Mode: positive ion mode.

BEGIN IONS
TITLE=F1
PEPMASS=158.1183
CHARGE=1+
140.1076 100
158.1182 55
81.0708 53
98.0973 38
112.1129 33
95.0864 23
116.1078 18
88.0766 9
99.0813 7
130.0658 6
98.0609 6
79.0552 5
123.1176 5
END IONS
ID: Ion formula C8H16NO2+; adduct and structure open. Retention time: 2.2 min.
Fragment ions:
79.0552 C6H7+ (loss of C2H9NO2)
81.0708 C6H9+ (loss of C2H7NO2)
95.0864 C7H11+ (loss of CH5NO2)
99.0813 C6H11O+ (loss of C2H5NO)
158.1182 precursor

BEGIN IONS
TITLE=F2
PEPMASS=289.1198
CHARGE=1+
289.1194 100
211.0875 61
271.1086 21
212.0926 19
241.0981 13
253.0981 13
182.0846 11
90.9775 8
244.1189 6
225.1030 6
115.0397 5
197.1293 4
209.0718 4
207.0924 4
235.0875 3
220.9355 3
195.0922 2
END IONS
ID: Ion C15H17N2O4+, likely [M+H]+ of C15H16N2O4; structure open. Retention time: 2.3 min.
Candidates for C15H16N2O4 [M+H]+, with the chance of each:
OCC(O)C(O)C(O)c1nccc2c1[nH]c1ccccc12 (in silico) (0.16)
not listed (0.84)
Fragment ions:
115.0397 C5H7O3+
182.0846 C12H10N2+•
195.0922 C13H11N2+ (loss of C2H6O4)
207.0924 C14H11N2+ (loss of CH6O4)
209.0718 C13H9N2O+ (loss of C2H8O3)
211.0875 C13H11N2O+ (loss of C2H6O3)
225.1030 C14H13N2O+ (loss of CH2O2 + H2O)
235.0875 C15H11N2O+ (loss of 3 H2O)
241.0981 C14H13N2O2+ (loss of CH4O2)
253.0981 C15H13N2O2+ (loss of 2 H2O)
271.1086 C15H15N2O3+ (loss of H2O)
289.1194 precursor

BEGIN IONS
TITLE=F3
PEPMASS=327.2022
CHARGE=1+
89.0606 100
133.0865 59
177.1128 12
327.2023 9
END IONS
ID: Ion formula C14H31O8+; adduct and structure open. Class: Organooxygen compounds. Retention time: 2.4 min.
Fragment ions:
89.0606 C4H9O2+
133.0865 C6H13O3+
177.1128 C8H17O4+
327.2023 precursor

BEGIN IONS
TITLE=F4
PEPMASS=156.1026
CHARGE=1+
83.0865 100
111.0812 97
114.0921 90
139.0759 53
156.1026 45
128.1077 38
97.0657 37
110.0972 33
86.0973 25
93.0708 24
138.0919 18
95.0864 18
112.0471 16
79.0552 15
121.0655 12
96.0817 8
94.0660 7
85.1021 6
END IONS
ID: Ion formula C8H14NO2+; adduct and structure open. Retention time: 2.3 min.
Fragment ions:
79.0552 C6H7+ (loss of C2H7NO2)
83.0865 C6H11+ (loss of C2H3NO2)
85.1021 C6H13+ (loss of C2HNO2)
86.0973 C5H12N+ (loss of C3H2O2)
93.0708 C7H9+ (loss of CH5NO2)
94.0660 C6H8N+ (loss of C2H6O2)
95.0864 C7H11+ (loss of CH3NO2)
96.0817 C6H10N+ (loss of C2H4O2)
97.0657 C6H9O+ (loss of C2H5NO)
110.0972 C7H12N+ (loss of CH2O2)
111.0812 C7H11O+ (loss of CH3NO)
114.0921 C6H12NO+ (loss of C2H2O)
121.0655 C8H9O+ (loss of H2O + NH3)
128.1077 C7H14NO+ (loss of CO)
138.0919 C8H12NO+ (loss of H2O)
139.0759 C8H11O2+ (loss of NH3)
156.1026 precursor

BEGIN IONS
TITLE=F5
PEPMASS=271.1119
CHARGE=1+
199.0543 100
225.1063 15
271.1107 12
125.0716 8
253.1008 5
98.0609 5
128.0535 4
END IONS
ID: Precursor ion composition C12H19N2O3S+; no structure assigned. Retention time: 2.4 min.
Fragment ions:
98.0609 C5H8NO+
125.0716 C6H9N2O+
128.0535 C6H10NS+
199.0543 C8H11N2O2S+ (loss of C4H8O)
225.1063 C11H17N2OS+ (loss of CH2O2)
271.1107 precursor

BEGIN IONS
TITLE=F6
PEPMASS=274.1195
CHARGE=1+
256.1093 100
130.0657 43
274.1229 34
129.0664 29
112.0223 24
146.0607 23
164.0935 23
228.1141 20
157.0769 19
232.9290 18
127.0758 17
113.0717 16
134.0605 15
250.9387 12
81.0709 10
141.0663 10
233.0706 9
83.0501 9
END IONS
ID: Ion C14H16N3O3+, likely [M+H]+ of C14H15N3O3; structure open. Retention time: 2.3 min.
Candidates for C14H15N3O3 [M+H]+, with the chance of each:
CC1NC(=O)C2CC3(O)c4ccccc4NC3N2C1=O (0.31)
not listed (0.69)
Fragment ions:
81.0709 C6H9+
83.0501 C5H7O+
113.0717 C5H9N2O+
127.0758 C7H11O2+
129.0664 C5H9N2O2+
130.0657 C9H8N+
134.0605 C8H8NO+
141.0663 C6H9N2O2+
146.0607 C9H8NO+
157.0769 C10H9N2+
228.1141 C13H14N3O+ (loss of CH2O2)
256.1093 C14H14N3O2+ (loss of H2O)
274.1229 precursor

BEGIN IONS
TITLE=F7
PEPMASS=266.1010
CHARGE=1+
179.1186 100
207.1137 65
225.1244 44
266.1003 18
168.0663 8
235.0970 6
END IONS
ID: Not annotated. Retention time: 2.3 min.

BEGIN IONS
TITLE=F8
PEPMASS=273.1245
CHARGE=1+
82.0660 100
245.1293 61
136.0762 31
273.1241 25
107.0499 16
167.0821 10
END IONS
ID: Ion formula C15H17N2O3+; adduct and structure open. Class: Carboxylic acids and derivatives. Retention time: 2.2 min.
Fragment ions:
82.0660 C5H8N+
107.0499 C7H7O+
136.0762 C8H10NO+
167.0821 C8H11N2O2+
245.1293 C14H17N2O2+ (loss of CO)
273.1241 precursor

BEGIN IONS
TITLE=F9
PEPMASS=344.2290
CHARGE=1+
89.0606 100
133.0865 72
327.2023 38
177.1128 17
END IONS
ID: heptaethylene glycol, OCCOCCOCCOCCOCCOCCOCCO; C14H30O8, [M+NH4]+. No standard was run. Class: Organooxygen compounds. Retention time: 2.4 min.
Candidates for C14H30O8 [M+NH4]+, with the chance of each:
heptaethylene glycol, OCCOCCOCCOCCOCCOCCOCCO (0.96)
not listed (0.04)
Fragment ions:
89.0606 C4H9O2+
133.0865 C6H13O3+
177.1128 C8H17O4+
327.2023 C14H31O8+ (loss of NH3)

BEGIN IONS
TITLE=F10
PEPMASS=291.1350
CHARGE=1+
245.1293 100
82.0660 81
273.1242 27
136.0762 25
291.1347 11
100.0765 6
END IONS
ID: Ion C15H19N2O4+, likely [M+H]+ of C15H18N2O4; structure open. Class: Carboxylic acids and derivatives. Retention time: 2.2 min.
Fragment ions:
82.0660 C5H8N+
100.0765 C5H10NO+
136.0762 C8H10NO+
245.1293 C14H17N2O2+ (loss of CH2O2)
273.1242 C15H17N2O3+ (loss of H2O)
291.1347 precursor

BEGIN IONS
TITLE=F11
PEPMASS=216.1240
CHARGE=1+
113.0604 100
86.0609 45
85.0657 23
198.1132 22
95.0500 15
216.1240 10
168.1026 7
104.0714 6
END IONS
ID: Ion C10H18NO4+, likely [M+H]+ of C10H17NO4; structure open. Class: Carboxylic acids and derivatives. Retention time: 2.2 min.
Candidates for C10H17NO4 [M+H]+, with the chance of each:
Fuscoatramide, CC(=CC(=O)NCCCC(=O)O)CCO (0.48)
CC(=O)CCCC(=O)NCCCC(=O)O (in silico) (0.04)
not listed (0.48)
Fragment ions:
85.0657 C5H9O+
86.0609 C4H8NO+
95.0500 C6H7O+
104.0714 C4H10NO2+
113.0604 C6H9O2+
168.1026 C9H14NO2+ (loss of CH4O2)
198.1132 C10H16NO3+ (loss of H2O)
216.1240 precursor

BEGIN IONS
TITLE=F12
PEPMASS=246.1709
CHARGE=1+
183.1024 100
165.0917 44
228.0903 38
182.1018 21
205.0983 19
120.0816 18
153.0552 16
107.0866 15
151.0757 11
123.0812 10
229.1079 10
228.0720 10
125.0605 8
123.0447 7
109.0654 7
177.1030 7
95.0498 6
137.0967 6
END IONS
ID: Ion formula C12H24NO4+; adduct and structure open. Retention time: 2.3 min.
Fragment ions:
95.0498 C6H7O+
107.0866 C8H11+
109.0654 C7H9O+
120.0816 C8H10N+
123.0447 C7H7O2+
123.0812 C8H11O+
125.0605 C7H9O2+
137.0967 C9H13O+
151.0757 C9H11O2+ (loss of C3H13NO2)
165.0917 C10H13O2+ (loss of C2H11NO2)
183.1024 C10H15O3+ (loss of C2H9NO)

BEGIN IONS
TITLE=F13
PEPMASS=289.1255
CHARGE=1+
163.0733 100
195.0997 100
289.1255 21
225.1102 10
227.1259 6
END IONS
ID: Unknown. Retention time: 2.4 min.

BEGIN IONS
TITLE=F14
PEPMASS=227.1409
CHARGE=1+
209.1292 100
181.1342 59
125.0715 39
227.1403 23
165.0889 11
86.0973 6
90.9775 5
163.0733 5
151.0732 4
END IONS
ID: Ion C11H19N2O3+, likely [M+H]+ of C11H18N2O3; structure open. Retention time: 2.4 min.
Fragment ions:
86.0973 C5H12N+
125.0715 C6H9N2O+
181.1342 C10H17N2O+ (loss of CH2O2)
209.1292 C11H17N2O2+ (loss of H2O)
227.1403 precursor

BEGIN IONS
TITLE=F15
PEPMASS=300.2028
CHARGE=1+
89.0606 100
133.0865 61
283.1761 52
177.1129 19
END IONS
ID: Hexaethylene glycol, OCCOCCOCCOCCOCCOCCO; C12H26O7, [M+NH4]+. No standard was run. Class: Organooxygen compounds. Retention time: 2.2 min.
Candidates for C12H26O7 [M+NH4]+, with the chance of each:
Hexaethylene glycol, OCCOCCOCCOCCOCCOCCO (0.95)
not listed (0.05)
Fragment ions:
89.0606 C4H9O2+
133.0865 C6H13O3+
283.1761 C12H27O7+ (loss of NH3)

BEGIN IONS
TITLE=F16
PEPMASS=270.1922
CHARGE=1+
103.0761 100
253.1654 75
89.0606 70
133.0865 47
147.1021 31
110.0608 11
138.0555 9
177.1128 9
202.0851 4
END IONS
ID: 2,5,8,11,14-Pentaoxahexadecan-16-ol, COCCOCCOCCOCCOCCO; C11H24O6, [M+NH4]+. No standard was run. Class: Organooxygen compounds. Retention time: 2.4 min.
Candidates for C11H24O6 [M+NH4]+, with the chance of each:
2,5,8,11,14-Pentaoxahexadecan-16-ol, COCCOCCOCCOCCOCCO (0.95)
not listed (0.05)
Fragment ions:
89.0606 C4H9O2+
103.0761 C5H11O2+
133.0865 C6H13O3+
147.1021 C7H15O3+
177.1128 C8H17O4+ (loss of C3H11NO2)
253.1654 C11H25O6+ (loss of NH3)

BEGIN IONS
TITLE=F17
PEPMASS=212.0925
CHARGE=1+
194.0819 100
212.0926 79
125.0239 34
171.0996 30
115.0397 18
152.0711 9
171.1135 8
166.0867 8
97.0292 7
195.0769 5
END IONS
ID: Ion formula C10H14NO4+; adduct and structure open. Retention time: 2.4 min.
Fragment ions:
97.0292 C5H5O2+
115.0397 C5H7O3+ (loss of C5H7NO)
125.0239 C6H5O3+ (loss of C4H9NO)
152.0711 C8H10NO2+ (loss of C2H4O2)
166.0867 C9H12NO2+ (loss of CH2O2)
194.0819 C10H12NO3+ (loss of H2O)
212.0926 precursor

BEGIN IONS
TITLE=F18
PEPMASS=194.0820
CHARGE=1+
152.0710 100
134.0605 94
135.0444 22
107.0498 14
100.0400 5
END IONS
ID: Ion C10H12NO3+, likely [M+H]+ of C10H11NO3; structure open. Retention time: 2.2 min.
Candidates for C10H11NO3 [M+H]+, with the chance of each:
N-[2-(4-Hydroxyphenyl)-2-oxoethyl]acetamide, CC(=O)NCC(=O)c1ccc(O)cc1 (0.19)
N-acetyl-2-(4-hydroxyphenyl)acetamide, CC(=O)NC(=O)Cc1ccc(O)cc1 (0.03)
not listed (0.78)
Fragment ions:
100.0400 C4H6NO2+ (loss of C6H6O)
107.0498 C7H7O+ (loss of C3H5NO2)
134.0605 C8H8NO+ (loss of C2H4O2)
135.0444 C8H7O2+ (loss of C2H5NO)
152.0710 C8H10NO2+ (loss of C2H2O)

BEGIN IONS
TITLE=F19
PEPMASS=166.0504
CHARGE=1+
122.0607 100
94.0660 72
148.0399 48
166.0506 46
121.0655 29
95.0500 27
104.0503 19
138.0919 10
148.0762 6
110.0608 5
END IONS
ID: Ion C8H8NO3+, likely [M+H]+ of C8H7NO3; structure open. Retention time: 2.3 min.
Candidates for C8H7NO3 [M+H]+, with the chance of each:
4-formamidobenzoic acid, O=CNc1ccc(C(=O)O)cc1 (0.21)
not listed (0.79)
Fragment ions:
94.0660 C6H8N+ (loss of C2O3)
95.0500 C6H7O+ (loss of C2HNO2)
104.0503 C7H6N+ (loss of CH2O3)
110.0608 C6H8NO+ (loss of C2O2)
122.0607 C7H8NO+ (loss of CO2)
148.0399 C8H6NO2+ (loss of H2O)
166.0506 precursor

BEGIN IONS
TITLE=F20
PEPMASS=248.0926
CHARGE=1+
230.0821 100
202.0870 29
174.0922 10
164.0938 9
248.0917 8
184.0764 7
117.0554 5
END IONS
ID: Ion formula C13H14NO4+; adduct and structure open. Retention time: 2.2 min.
Fragment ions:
117.0554 C5H9O3+
174.0922 C11H12NO+ (loss of C2H2O3)
184.0764 C12H10NO+ (loss of CH2O2 + H2O)
202.0870 C12H12NO2+ (loss of CH2O2)
230.0821 C13H12NO3+ (loss of H2O)
248.0917 precursor

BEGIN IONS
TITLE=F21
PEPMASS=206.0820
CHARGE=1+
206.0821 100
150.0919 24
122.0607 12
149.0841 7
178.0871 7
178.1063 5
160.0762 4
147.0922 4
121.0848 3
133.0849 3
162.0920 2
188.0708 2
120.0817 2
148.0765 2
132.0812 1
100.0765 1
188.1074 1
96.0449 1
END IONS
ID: Ion C11H12NO3+, likely [M+H]+ of C11H11NO3; structure open. Retention time: 2.2 min.
Fragment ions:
96.0449 C5H6NO+
120.0817 C8H10N+ (loss of C3H2O3)
122.0607 C7H8NO+ (loss of C4H4O2)
132.0812 C9H10N+ (loss of C2H2O3)
148.0765 C9H10NO+ (loss of C2H2O2)
149.0841 C9H11NO+•
150.0919 C9H12NO+ (loss of C2O2)
160.0762 C10H10NO+ (loss of CH2O2)
162.0920 C10H12NO+ (loss of CO2)
178.0871 C10H12NO2+ (loss of CO)
188.0708 C11H10NO2+ (loss of H2O)
206.0821 precursor

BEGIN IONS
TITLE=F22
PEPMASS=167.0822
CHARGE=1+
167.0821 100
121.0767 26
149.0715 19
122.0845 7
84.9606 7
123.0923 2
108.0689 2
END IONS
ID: Ion C8H11N2O2+, likely [M+H]+ of C8H10N2O2; structure open. Retention time: 2.2 min.
Fragment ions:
121.0767 C7H9N2+ (loss of CH2O2)
122.0845 C7H10N2+•
123.0923 C7H11N2+ (loss of CO2)
149.0715 C8H9N2O+ (loss of H2O)
167.0821 precursor

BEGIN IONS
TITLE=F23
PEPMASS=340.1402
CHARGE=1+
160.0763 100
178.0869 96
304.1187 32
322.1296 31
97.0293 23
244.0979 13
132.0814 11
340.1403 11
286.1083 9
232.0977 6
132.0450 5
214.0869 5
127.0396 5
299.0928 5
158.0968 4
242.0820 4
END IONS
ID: Ion C16H22NO7+, likely [M+H]+ of C16H21NO7; structure open. Retention time: 2.3 min.
Fragment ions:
97.0293 C5H5O2+
127.0396 C6H7O3+
132.0450 C8H6NO+
132.0814 C9H10N+
158.0968 C11H12N+
160.0763 C10H10NO+
178.0869 C10H12NO2+
214.0869 C13H12NO2+
232.0977 C13H14NO3+
242.0820 C14H12NO3+ (loss of C2H10O4)
244.0979 C14H14NO3+ (loss of C2H8O4)
286.1083 C16H16NO4+ (loss of 3 H2O)
304.1187 C16H18NO5+ (loss of 2 H2O)
322.1296 C16H20NO6+ (loss of H2O)
340.1403 precursor

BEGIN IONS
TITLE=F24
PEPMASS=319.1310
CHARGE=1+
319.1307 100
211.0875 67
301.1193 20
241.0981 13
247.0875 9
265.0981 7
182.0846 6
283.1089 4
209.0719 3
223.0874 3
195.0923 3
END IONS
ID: Ion C16H19N2O5+, likely [M+H]+ of C16H18N2O5; structure open. Retention time: 2.2 min.
Candidates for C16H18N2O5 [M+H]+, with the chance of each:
1-(1H-perimidin-2-yl)pentane-1,2,3,4,5-pentol, OCC(O)C(O)C(O)C(O)C1=Nc2cccc3cccc(c23)N1 (0.16)
1-(9H-pyrido[3,4-b]indol-1-yl)pentane-1,2,3,4,5-pentol, OCC(O)C(O)C(O)C(O)c1nccc2c1[nH]c1ccccc12 (in silico) (0.13)
1-(1H-benzo[f]benzimidazol-2-yl)pentane-1,2,3,4,5-pentol, OCC(O)C(O)C(O)C(O)c1nc2cc3ccccc3cc2[nH]1 (0.13)
OCc1cc2c([nH]c3ccccc32)c(C(O)C(O)C(O)CO)n1 (0.06)
not listed (0.52)
Fragment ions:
195.0923 C13H11N2+
209.0719 C13H9N2O+
211.0875 C13H11N2O+
223.0874 C14H11N2O+ (loss of C2H8O4)
241.0981 C14H13N2O2+ (loss of C2H6O3)
247.0875 C16H11N2O+ (loss of H8O4)
265.0981 C16H13N2O2+ (loss of 3 H2O)
283.1089 C16H15N2O3+ (loss of 2 H2O)
301.1193 C16H17N2O4+ (loss of H2O)
319.1307 precursor

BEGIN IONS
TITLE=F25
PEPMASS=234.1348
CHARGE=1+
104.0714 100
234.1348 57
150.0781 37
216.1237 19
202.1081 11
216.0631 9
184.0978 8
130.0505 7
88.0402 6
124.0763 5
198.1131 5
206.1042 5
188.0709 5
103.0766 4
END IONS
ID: Ion formula C10H20NO5+; adduct and structure open. Class: Carboxylic acids and derivatives. Retention time: 2.3 min.
Fragment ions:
88.0402 C3H6NO2+
103.0766 C5H11O2+
104.0714 C4H10NO2+
124.0763 C7H10NO+
130.0505 C5H8NO3+
184.0978 C9H14NO3+ (loss of CH6O2)
198.1131 C10H16NO3+ (loss of 2 H2O)
202.1081 C9H16NO4+ (loss of CH4O)
206.1042 C8H16NO5+ (loss of C2H4)
216.1237 C10H18NO4+ (loss of H2O)
234.1348 precursor

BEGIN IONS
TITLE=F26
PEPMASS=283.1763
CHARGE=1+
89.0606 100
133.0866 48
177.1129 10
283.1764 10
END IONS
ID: Neutral formula C12H26O7 ([M+H]+); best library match Hexaethylene glycol, SMILES O(CCO)CCOCCOCCOCCOCCO. Retention time: 2.2 min.
Fragment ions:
89.0606 C4H9O2+
133.0866 C6H13O3+
177.1129 C8H17O4+
283.1764 precursor

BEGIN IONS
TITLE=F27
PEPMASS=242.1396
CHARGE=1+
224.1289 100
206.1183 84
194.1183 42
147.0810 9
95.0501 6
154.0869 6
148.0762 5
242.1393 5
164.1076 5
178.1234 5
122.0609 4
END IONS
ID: Ion C12H20NO4+, likely [M+H]+ of C12H19NO4; structure open. Retention time: 2.4 min.
Fragment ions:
95.0501 C6H7O+
122.0609 C7H8NO+
147.0810 C10H11O+ (loss of C2H9NO3)
148.0762 C9H10NO+ (loss of C3H10O3)
154.0869 C8H12NO2+ (loss of C4H8O2)
164.1076 C10H14NO+ (loss of C2H6O3)
178.1234 C11H16NO+ (loss of CH2O2 + H2O)
194.1183 C11H16NO2+ (loss of CH4O2)
206.1183 C12H16NO2+ (loss of 2 H2O)
224.1289 C12H18NO3+ (loss of H2O)
242.1393 precursor

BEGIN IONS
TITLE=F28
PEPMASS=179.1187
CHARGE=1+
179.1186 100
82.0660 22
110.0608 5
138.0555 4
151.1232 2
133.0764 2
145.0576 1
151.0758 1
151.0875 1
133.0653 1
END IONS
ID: Ion formula C10H15N2O+; adduct and structure open. Retention time: 2.3 min.
Fragment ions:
82.0660 C5H8N+ (loss of C5H7NO)
110.0608 C6H8NO+ (loss of C4H7N)
133.0653 C9H9O+ (loss of CH6N2)
133.0764 C8H9N2+ (loss of C2H6O)
151.0875 C8H11N2O+ (loss of C2H4)
151.1232 C9H15N2+ (loss of CO)
179.1186 precursor

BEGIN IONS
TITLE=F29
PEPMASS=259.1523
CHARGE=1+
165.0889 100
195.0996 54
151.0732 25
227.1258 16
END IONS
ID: Ion C9H19N6O3+, likely [M+H]+ of C9H18N6O3; structure open. Class: Triazines. Retention time: 2.2 min.
Candidates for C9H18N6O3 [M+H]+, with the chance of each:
COCNc1nc(NCOC)nc(NCOC)n1 (0.45)
COCNc1nc(N)nc(N(COC)COC)n1 (0.24)
not listed (0.31)
Fragment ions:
165.0889 C6H9N6+ (loss of C3H10O3)
195.0996 C7H11N6O+ (loss of C2H8O2)
227.1258 C8H15N6O2+ (loss of CH4O)

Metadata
Sample origin: Epicoccum nigrum
Mass spectrometer: Q Exactive
Preparation in this study: Crude extracts of 1 L cultures grown for 1 week; analysed on a Q Exactive mass spectrometer.
Run details: strain: cf0051; time: 1 week; setting: dark; material: crude extract of culture
Title: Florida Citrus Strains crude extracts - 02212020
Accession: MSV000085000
